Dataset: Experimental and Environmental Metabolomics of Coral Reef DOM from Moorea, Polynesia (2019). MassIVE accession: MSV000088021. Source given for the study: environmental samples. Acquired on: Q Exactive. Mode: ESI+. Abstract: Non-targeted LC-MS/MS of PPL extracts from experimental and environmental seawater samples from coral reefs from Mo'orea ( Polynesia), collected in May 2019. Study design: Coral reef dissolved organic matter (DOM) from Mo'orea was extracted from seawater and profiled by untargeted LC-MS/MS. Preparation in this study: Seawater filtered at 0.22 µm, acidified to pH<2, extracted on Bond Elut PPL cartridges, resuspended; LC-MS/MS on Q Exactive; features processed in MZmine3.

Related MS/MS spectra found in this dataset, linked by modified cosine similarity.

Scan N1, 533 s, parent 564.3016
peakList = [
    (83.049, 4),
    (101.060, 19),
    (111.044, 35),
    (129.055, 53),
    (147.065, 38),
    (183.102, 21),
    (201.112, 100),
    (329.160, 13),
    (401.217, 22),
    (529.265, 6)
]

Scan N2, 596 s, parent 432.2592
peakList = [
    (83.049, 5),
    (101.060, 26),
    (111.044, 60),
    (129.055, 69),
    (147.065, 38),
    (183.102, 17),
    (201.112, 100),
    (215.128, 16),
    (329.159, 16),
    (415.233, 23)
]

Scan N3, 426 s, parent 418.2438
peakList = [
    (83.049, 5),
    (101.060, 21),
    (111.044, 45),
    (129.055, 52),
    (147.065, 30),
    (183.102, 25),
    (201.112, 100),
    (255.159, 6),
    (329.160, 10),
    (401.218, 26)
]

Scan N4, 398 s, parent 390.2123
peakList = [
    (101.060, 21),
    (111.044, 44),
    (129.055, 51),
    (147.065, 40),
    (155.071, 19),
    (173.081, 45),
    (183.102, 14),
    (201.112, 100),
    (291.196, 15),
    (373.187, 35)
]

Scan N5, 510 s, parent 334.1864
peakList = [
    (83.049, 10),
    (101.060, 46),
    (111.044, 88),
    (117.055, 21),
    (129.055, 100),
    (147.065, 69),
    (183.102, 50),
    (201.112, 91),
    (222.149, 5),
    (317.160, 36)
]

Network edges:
N3 to N1: +146.058, +C6H10O4
N3 to N2: +14.015, +CH2
N5 to N3: +84.057, +C5H8O
N4 to N3: +28.031, +C2H4

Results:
N3: Formula C20H32O8, ion [M+NH4]+. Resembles (AA-BD)2 cylic (O=C1CCCCC(=O)OCCCCOC(=O)CCCCC(=O)OCCCCO1) but not peak for peak; possibly an isomer.
N1: Ion C26H46NO12+, likely [M+NH4]+ of C26H42O12; structure open. Likely class: Carboxylic acids and derivatives.
N2: Fragment formulas: 201.112 C10H17O4+, 129.055 C6H9O3+. Ion C21H38NO8+, likely [M+NH4]+ of C21H34O8; structure open.
N5: Ion C15H28NO7+, likely [M+NH4]+ of C15H24O7; structure open.
N4: Ion C18H32NO8+, likely [M+NH4]+ of C18H28O8; structure open.
